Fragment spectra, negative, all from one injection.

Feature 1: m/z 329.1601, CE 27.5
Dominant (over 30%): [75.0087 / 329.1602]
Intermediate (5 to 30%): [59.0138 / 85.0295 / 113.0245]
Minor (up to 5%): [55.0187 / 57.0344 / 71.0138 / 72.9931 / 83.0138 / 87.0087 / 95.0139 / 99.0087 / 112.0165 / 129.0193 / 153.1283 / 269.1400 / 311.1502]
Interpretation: Fragment formulas: 113.0245 C5H5O3-, 85.0295 C4H5O2-, 75.0087 C2H3O3-, 59.0138 C2H3O2-. Ion C16H25O7-, likely [M-H]- of C16H26O7; structure open. Class: Organooxygen compounds. Confidence 0.99.
Chance of each structure for C16H26O7 [M-H]-: CC1(C)C2CCC1(C)C(OC1OC(C(=O)O)C(O)C(O)C1O)C2, p=0.18; something else, p=0.82

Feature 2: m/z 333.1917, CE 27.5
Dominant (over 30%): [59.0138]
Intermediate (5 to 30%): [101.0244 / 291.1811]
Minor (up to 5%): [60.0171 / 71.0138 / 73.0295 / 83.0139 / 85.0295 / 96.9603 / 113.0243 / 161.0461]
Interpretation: Main product ions: 291.1811 C14H27O6-, 101.0244 C4H5O3-, 59.0138 C2H3O2-. Ion formula C16H29O7-; adduct and structure open. Class: Fatty Acyls. Confidence 1.00.

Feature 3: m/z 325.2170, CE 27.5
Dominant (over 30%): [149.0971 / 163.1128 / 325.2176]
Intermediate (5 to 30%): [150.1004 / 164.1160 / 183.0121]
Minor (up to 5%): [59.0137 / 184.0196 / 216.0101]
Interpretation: Assigned ions: 163.1128 C11H15O-, 149.0971 C10H13O-. Ion C22H29O2-, likely [M-H]- of C22H30O2; structure open. Confidence 1.00.
Chance of each structure for C22H30O2 [M-H]-: Cc1cc(Cc2cc(C)cc(C(C)(C)C)c2O)c(O)c(C(C)C)c1, p=0.19; Cc1cc(Cc2cccc(C(C)(C)C)c2O)c(O)c(C(C)(C)C)c1, p=0.05; Cc1cc(Cc2cc(C(C)(C)C)ccc2O)c(O)c(C(C)(C)C)c1, p=0.04; Cc1cc(O)c(C(C)C)cc1Cc1cc(C(C)(C)C)c(O)cc1C, p=0.03; Cc1cc(C(C)(C)C)cc(Cc2cc(C(C)(C)C)ccc2O)c1O (in silico), p=0.03; something else, p=0.66

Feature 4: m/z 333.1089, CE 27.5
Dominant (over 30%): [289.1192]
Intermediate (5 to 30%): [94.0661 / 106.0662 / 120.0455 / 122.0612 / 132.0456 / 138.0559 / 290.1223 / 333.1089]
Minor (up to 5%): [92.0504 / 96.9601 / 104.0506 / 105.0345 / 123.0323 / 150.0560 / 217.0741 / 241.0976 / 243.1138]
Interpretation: Peaks explained: 289.1192 C15H17N2O4-, 138.0559 C7H8NO2-, 122.0612 C7H8NO-, 106.0662 C7H8N-. Ion C16H17N2O6-, likely [M-H]- of C16H18N2O6; structure open. Confidence 0.98.

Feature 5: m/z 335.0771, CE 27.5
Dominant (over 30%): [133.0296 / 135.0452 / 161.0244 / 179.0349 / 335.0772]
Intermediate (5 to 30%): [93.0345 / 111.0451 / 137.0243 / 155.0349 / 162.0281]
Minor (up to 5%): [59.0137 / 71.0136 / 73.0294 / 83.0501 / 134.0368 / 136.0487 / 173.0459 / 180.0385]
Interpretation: Assigned ions: 161.0244 C9H5O3-, 135.0452 C8H7O2-. Ion C16H15O8-, likely [M-H]- of C16H16O8; structure open. Class: Cinnamic acids and derivatives. Confidence 0.98.
Chance of each structure for C16H16O8 [M-H]-: Dattelic acid, O=C(C=Cc1ccc(O)c(O)c1)OC1CC(C(=O)O)=CC(O)C1O, p=0.30; O=C(C=Cc1ccc(O)c(O)c1)OC12CC(O)C(O)C(C1)OC2=O, p=0.10; 3-Caffeoylquinic acid lactone, O=C(C=Cc1ccc(O)c(O)c1)OC1CC2(O)CC(OC2=O)C1O, p=0.05; 4-o-caffeoylshikimic acid, O=C(C=Cc1ccc(O)c(O)c1)OC1C(O)C=C(C(=O)O)CC1O, p=0.05; O=C(C=Cc1ccc(O)c(O)c1)OC1CC2(O)CC(O)C1OC2=O, p=0.04; something else, p=0.46

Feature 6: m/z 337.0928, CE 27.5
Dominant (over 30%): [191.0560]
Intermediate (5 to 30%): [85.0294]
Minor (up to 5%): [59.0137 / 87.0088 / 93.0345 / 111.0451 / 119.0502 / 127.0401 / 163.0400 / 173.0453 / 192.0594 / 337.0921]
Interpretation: [M-H]- of C16H18O8. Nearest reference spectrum 1,3,4-trihydroxy-5-[(E)-3-(4-hydroxyphenyl)prop-2-enoyl]oxycyclohexane-1-carboxylic acid, O=C(C=Cc1ccc(O)cc1)OC1CC(O)(C(=O)O)CC(O)C1O; the fit is partial, so an isomer is as likely. (Organooxygen compounds). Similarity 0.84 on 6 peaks.

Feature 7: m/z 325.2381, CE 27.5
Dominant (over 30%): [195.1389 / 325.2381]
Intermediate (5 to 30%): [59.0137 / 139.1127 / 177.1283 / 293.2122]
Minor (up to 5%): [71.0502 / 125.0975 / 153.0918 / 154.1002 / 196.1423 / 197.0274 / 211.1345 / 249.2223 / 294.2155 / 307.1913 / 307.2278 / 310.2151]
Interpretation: Fragment formulas: 293.2122 C18H29O3-, 195.1389 C12H19O2-, 177.1283 C12H17O-. Ion formula C19H33O4-; adduct and structure open. Class: Fatty Acyls. Confidence 1.00.

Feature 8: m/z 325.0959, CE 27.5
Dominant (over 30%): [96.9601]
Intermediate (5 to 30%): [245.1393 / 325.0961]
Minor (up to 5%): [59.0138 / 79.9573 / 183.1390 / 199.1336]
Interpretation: Fragments: 245.1393 C12H21O5-, 96.9601 HO4S-. Ion C12H21O8S-, likely [M-H]- of C12H22O8S; structure open. Confidence 0.99.

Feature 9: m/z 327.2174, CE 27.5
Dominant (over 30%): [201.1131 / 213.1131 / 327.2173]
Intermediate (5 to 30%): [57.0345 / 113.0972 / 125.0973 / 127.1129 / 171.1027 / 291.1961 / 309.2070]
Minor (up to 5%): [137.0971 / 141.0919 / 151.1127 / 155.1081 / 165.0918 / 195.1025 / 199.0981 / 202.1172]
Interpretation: Assigned ions: 309.2070 C18H29O4-, 213.1131 C11H17O4-, 201.1131 C10H17O4-, 171.1027 C9H15O3-, 127.1129 C8H15O-, 125.0973 C8H13O-. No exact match. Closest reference: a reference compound, CCC(O)C=CC(O)C1CC(O)C(CCCCCCCC(=O)O)O1 ([M-H]- 343.2126), shifted by -15.9949 (-O). So [M-H]- of C18H32O5. The scaffold is a hypothesis. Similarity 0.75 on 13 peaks.

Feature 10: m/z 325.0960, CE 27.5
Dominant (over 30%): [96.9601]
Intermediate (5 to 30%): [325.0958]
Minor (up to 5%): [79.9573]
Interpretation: Ion C12H21O8S-, likely [M-H]- of C12H22O8S; structure open. Confidence 0.99.

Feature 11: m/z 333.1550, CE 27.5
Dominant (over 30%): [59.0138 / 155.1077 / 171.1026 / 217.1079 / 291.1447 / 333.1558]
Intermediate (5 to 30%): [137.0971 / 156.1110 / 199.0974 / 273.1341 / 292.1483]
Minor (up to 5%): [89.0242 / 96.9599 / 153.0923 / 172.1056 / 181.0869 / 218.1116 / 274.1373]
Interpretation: Peaks explained: 291.1447 C13H23O7-, 273.1341 C13H21O6-, 217.1079 C10H17O5-, 171.1026 C9H15O3-, 155.1077 C9H15O2-, 59.0138 C2H3O2-. Ion formula C15H25O8-; adduct and structure open. Confidence 1.00.

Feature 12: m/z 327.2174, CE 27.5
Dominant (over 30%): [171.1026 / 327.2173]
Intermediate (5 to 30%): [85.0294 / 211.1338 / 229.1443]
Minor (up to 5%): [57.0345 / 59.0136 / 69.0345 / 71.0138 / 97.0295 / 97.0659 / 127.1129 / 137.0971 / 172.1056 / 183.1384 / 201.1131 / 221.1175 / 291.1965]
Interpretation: Fragment formulas: 229.1443 C12H21O4-, 211.1338 C12H19O3-, 171.1026 C9H15O3-, 85.0294 C4H5O2-. Level 3: C18H32O5 | [M-H]- | FA 18:2;O3 or isomer. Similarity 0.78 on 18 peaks.

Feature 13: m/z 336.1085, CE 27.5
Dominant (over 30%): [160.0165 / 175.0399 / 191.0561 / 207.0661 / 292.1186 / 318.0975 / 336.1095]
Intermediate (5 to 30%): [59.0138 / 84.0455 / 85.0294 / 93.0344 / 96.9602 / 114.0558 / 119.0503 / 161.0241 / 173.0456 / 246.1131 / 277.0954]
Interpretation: Fragment formulas: 207.0661 C11H11O4-, 191.0561 C7H11O6-, 175.0399 C10H7O3-, 59.0138 C2H3O2-. Ion C16H18NO7-, likely [M-H]- of C16H19NO7; structure open. Confidence 0.95.
Chance of each structure for C16H19NO7 [M-H]-: COc1ccc(C=CC(=O)NC(CCC(=O)O)C(=O)O)cc1OC (in silico), p=0.19; COc1ccc(OC)c(C=CC(=O)NC(CCC(=O)O)C(=O)O)c1, p=0.07; something else, p=0.74

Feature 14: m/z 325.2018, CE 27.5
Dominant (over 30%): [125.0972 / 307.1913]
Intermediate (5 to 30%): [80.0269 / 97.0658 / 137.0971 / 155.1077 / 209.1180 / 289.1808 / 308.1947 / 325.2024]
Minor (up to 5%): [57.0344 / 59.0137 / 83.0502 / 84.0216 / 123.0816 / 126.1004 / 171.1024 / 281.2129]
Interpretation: Fragments: 307.1913 C18H27O4-, 209.1180 C12H17O3-, 137.0971 C9H13O-, 125.0972 C8H13O-. Ion formula C18H29O5-; adduct and structure open. Confidence 1.00.

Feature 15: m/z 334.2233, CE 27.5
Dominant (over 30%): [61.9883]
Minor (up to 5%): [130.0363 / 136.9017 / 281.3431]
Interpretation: Ion formula C16H32NO6-; adduct and structure open. Confidence 1.00.

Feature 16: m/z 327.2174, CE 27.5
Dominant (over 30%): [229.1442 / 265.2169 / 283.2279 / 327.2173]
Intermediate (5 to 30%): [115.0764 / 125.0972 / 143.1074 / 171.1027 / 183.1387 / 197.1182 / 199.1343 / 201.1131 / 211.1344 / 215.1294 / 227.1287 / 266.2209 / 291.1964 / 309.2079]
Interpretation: Assigned ions: 283.2279 C17H31O3-, 265.2169 C17H29O2-, 229.1442 C12H21O4-. Ion formula C18H31O5-; adduct and structure open. Confidence 1.00.

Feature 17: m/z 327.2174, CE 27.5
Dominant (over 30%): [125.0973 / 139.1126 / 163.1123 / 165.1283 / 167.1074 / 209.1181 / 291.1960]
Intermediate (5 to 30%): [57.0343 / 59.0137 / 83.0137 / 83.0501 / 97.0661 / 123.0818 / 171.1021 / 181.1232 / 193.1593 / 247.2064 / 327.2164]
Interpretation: Ion formula C18H31O5-; adduct and structure open. Confidence 0.99.

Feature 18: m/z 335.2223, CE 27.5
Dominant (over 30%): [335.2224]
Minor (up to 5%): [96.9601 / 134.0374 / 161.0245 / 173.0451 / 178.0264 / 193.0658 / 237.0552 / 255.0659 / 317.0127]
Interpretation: Unassigned.

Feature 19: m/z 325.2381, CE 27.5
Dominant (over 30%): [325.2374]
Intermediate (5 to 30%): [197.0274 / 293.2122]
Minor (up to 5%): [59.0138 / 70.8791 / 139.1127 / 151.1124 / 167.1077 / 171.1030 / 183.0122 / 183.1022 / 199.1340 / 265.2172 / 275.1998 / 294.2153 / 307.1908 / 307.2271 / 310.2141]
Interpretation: Assigned ions: 293.2122 C18H29O3-, 59.0138 C2H3O2-. Ion formula C19H33O4-; adduct and structure open. Confidence 1.00.

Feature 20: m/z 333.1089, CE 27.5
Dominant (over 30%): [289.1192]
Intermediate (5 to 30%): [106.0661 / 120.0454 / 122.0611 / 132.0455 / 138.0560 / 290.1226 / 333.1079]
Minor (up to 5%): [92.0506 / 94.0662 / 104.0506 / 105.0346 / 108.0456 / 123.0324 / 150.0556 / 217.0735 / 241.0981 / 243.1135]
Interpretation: Fragment formulas: 289.1192 C15H17N2O4-, 138.0560 C7H8NO2-. Ion C16H17N2O6-, likely [M-H]- of C16H18N2O6; structure open. Confidence 0.98.

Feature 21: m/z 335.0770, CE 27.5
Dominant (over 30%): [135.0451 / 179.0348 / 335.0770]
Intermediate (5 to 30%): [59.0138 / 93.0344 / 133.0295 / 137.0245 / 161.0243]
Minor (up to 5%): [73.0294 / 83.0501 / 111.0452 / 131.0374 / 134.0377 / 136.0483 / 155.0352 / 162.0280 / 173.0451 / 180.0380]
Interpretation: Peaks explained: 179.0348 C9H7O4-, 161.0243 C9H5O3-, 135.0451 C8H7O2-, 133.0295 C8H5O2-, 93.0344 C6H5O-, 59.0138 C2H3O2-. Ion C16H15O8-, likely [M-H]- of C16H16O8; structure open. Class: Cinnamic acids and derivatives. Confidence 1.00.
Chance of each structure for C16H16O8 [M-H]-: Dattelic acid, O=C(C=Cc1ccc(O)c(O)c1)OC1CC(C(=O)O)=CC(O)C1O, p=0.30; O=C(C=Cc1ccc(O)c(O)c1)OC12CC(O)C(O)C(C1)OC2=O, p=0.10; 3-Caffeoylquinic acid lactone, O=C(C=Cc1ccc(O)c(O)c1)OC1CC2(O)CC(OC2=O)C1O, p=0.05; 4-o-caffeoylshikimic acid, O=C(C=Cc1ccc(O)c(O)c1)OC1C(O)C=C(C(=O)O)CC1O, p=0.05; O=C(C=Cc1ccc(O)c(O)c1)OC1CC2(O)CC(O)C1OC2=O, p=0.04; something else, p=0.46

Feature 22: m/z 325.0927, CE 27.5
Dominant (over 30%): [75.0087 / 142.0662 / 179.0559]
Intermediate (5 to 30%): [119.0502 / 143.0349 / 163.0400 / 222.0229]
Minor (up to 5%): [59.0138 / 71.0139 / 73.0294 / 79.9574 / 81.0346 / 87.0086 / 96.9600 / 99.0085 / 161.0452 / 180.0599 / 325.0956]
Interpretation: Fragments: 179.0559 C6H11O6-, 75.0087 C2H3O3-. Ion C15H17O8-, likely [M-H]- of C15H18O8; structure open. Confidence 0.97.

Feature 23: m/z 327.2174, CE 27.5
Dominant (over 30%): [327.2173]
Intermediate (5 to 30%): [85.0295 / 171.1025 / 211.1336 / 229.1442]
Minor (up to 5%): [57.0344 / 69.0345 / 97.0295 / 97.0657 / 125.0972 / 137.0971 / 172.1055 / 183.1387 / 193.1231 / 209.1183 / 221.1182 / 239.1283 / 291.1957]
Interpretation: Fragment formulas: 229.1442 C12H21O4-, 211.1336 C12H19O3-, 171.1025 C9H15O3-, 97.0657 C6H9O-, 85.0295 C4H5O2-, 57.0344 C3H5O-. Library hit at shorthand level: FA 18:2;O3 | C18H32O5 | [M-H]-.

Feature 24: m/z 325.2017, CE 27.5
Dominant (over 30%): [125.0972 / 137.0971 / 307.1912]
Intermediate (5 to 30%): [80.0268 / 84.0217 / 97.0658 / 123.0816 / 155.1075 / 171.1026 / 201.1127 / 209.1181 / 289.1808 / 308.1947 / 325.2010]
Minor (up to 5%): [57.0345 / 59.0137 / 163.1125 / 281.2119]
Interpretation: Main product ions: 307.1912 C18H27O4-, 137.0971 C9H13O-, 125.0972 C8H13O-. Ion formula C18H29O5-; adduct and structure open. Class: Fatty Acyls. Confidence 1.00.

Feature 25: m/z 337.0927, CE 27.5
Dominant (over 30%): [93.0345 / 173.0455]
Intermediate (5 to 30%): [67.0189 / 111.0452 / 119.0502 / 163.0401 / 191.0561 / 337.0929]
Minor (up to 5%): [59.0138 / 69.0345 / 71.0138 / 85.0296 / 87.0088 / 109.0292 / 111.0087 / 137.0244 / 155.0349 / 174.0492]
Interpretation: The precursor loses C9H6O2 (a coumaroyl unit) to 191.0561. Characteristic ions: 191.0561 quinate, 163.0401 coumarate. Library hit: 4-P-Coumaroylquinic acid; C16H18O8; [M-H]-; O=C(C=Cc1ccc(O)cc1)OC1C(O)CC(O)(C(=O)O)CC1O. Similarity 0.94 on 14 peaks.

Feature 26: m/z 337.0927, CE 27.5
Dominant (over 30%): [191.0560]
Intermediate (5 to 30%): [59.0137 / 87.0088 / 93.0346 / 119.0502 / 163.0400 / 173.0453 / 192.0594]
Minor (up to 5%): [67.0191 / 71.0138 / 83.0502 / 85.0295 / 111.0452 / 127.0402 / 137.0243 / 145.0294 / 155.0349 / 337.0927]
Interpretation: Neutral losses: C9H6O2 (a coumaroyl unit) to 191.0560. Marker ions: 191.0560 quinate, 163.0400 coumarate. Level 3: C16H18O8 | [M-H]- | 1,3,4-trihydroxy-5-[(E)-3-(4-hydroxyphenyl)prop-2-enoyl]oxycyclohexane-1-carboxylic acid or isomer | O=C(O)C1(O)CC(O)C(O)C(OC(=O)C=Cc2ccc(O)cc2)C1. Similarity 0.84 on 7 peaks.

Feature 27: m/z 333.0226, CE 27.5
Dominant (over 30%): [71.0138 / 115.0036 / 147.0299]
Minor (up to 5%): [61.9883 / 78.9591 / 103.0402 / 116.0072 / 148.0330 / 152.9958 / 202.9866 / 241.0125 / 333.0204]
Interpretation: Fragment formulas: 147.0299 C5H7O5-, 115.0036 C4H3O4-, 71.0138 C3H3O2-. Level 4: C8H15O12P | [M-H]-.

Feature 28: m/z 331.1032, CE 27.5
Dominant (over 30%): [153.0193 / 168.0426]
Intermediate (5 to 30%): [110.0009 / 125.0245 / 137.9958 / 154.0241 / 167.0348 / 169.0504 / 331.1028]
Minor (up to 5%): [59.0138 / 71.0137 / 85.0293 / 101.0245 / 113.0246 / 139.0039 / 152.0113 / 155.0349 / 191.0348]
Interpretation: Ion formula C14H19O9-; adduct and structure open. Class: Organooxygen compounds. Confidence 1.00.

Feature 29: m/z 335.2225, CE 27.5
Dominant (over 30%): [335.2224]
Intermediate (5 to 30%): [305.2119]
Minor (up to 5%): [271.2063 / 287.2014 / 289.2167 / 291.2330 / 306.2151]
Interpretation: Peaks explained: 305.2119 C19H29O3-, 291.2330 C19H31O2-, 271.2063 C19H27O-. Ion formula C20H31O4-; adduct and structure open. Confidence 1.00.

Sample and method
Species named by the depositors: Coffea arabica
Mass spectrometer: Q Exactive
Data set: Reference metabolome of Coffea arabica, several tissues, redundant spectra removed
